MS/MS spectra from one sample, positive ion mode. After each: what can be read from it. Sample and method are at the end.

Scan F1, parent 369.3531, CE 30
81.070 (18, C6H9+), 83.086 (5, C6H11+), 95.086 (21, C7H11+), 107.086 (6, C8H11+), 109.102 (26, C8H13+), 111.117 (5, C8H15+), 119.085 (5, C9H11+), 121.101 (11, C9H13+), 123.117 (6, C9H15+), 133.102 (6, C10H13+), 135.118 (23, C10H15+), 147.117 (32, C11H15+), 149.133 (14, C11H17+), 161.133 (37, C12H17+), 175.149 (15, C13H19+), 189.164 (6, C14H21+), 215.181 (10, C16H23+), 369.352 (100, C27H45+ (precursor))
Call: Composition C27H45+; not identified further. Likely class: Steroids and steroid derivatives. It comes off at 7.8 min.

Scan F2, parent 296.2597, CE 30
81.070 (41, C6H9+), 83.086 (13, C6H11+), 90.977 (25), 93.070 (11, C7H9+), 95.086 (48, C7H11+), 107.086 (11, C8H11+), 109.102 (26, C8H13+), 121.102 (22, C9H13+), 123.118 (12, C9H15+), 127.112 (34, C8H15O+), 135.117 (33, C10H15+), 141.128 (39, C9H17O+), 153.128 (23, C10H17O+), 233.228 (11, C17H29+), 243.212 (13, C18H27+), 261.223 (30, C18H29O+), 279.233 (100, C18H31O2+), 296.259 (51, C18H34NO2+ (precursor))
Call: Composition C18H34NO2+; not identified further. It comes off at 8.1 min.

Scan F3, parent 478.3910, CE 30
71.086 (2), 88.112 (100, C5H14N+)
Call: Composition C29H52NO4+; not identified further. Likely class: Steroids and steroid derivatives. It comes off at 10.7 min.

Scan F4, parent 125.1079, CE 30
83.061 (1, C4H7N2+), 96.069 (13), 111.035 (1), 120.085 (1), 125.108 (100, C7H13N2+ (precursor))
Call: Composition C7H13N2+; not identified further. It comes off at 11.2 min.

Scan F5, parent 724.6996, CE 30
81.070 (6, C6H9+), 95.086 (8, C7H11+), 109.102 (9, C8H13+), 121.102 (5, C9H13+), 123.117 (5, C9H15+), 133.101 (4, C10H13+), 135.117 (11, C10H15+), 147.117 (18, C11H15+), 149.133 (7, C11H17+), 161.133 (16, C12H17+), 175.149 (9, C13H19+), 189.165 (4, C14H21+), 215.180 (5, C16H23+), 233.227 (4), 243.212 (6, C18H27+), 257.227 (4), 259.243 (4), 369.353 (100, C27H45+)
Call: Level 3: CE 22:1 | C49H86O2 | [M+NH4]+. It comes off at 11.8 min.

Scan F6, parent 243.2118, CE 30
81.070 (5, C6H9+), 93.070 (2, C7H9+), 95.086 (7, C7H11+), 105.070 (3, C8H9+), 107.086 (5, C8H11+), 109.102 (7, C8H13+), 119.086 (2, C9H11+), 121.102 (6, C9H13+), 133.102 (7, C10H13+), 135.117 (12, C10H15+), 147.117 (15, C11H15+), 149.133 (5, C11H17+), 159.117 (2, C12H15+), 161.133 (14, C12H17+), 173.133 (3, C13H17+), 187.149 (7, C14H19+), 201.164 (3, C15H21+), 243.212 (100, C18H27+ (precursor))
Call: Composition C18H27+; not identified further. It comes off at 11.9 min.

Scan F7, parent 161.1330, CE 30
77.039 (1), 79.054 (3, C6H7+), 81.070 (11, C6H9+), 91.055 (10, C7H7+), 93.070 (6, C7H9+), 95.049 (5), 95.086 (4, C7H11+), 96.053 (3), 105.045 (1), 105.070 (27, C8H9+), 107.086 (2, C8H11+), 117.070 (1), 119.086 (29, C9H11+), 133.102 (21, C10H13+), 142.997 (2), 144.000 (3), 159.118 (1), 161.133 (100, C12H17+ (precursor))
Call: Composition C12H17+; not identified further. It comes off at 11.9 min.

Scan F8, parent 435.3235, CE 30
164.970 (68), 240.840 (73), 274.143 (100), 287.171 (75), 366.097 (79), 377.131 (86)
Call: Unassigned. It comes off at 12.0 min.

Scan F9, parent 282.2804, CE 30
71.086 (9), 81.070 (12, C6H9+), 83.086 (30, C6H11+), 86.060 (7, C4H8NO+), 95.086 (15, C7H11+), 97.065 (9, C6H9O+), 97.102 (25, C7H13+), 100.076 (9, C5H10NO+), 109.102 (11, C8H13+), 111.117 (15, C8H15+), 114.092 (14, C6H12NO+), 121.102 (12, C9H13+), 135.117 (16, C10H15+), 142.123 (7, C8H16NO+), 149.134 (11, C11H17+), 247.244 (28, C18H31+), 265.253 (25, C18H33O+), 282.280 (100, C18H36NO+ (precursor))
Call: Lipid FA 18:1 amide (C18H35NO, [M+H]+), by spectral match. Compound class: fatty acid amide. It comes off at 12.4 min.

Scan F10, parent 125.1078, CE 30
83.061 (4, C4H7N2+), 95.061 (1), 96.069 (17), 110.085 (1), 125.108 (100, C7H13N2+ (precursor))
Call: Composition C7H13N2+; not identified further. It comes off at 12.7 min.

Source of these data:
Sample origin: Homo sapiens
Acquired on: Thermo Q Exactive Plus Orbitrap
Material: jejunum lumen supernatant
Method: CSH, positive mode
Time: time point 18
Run details: factor: Time point 18
Study: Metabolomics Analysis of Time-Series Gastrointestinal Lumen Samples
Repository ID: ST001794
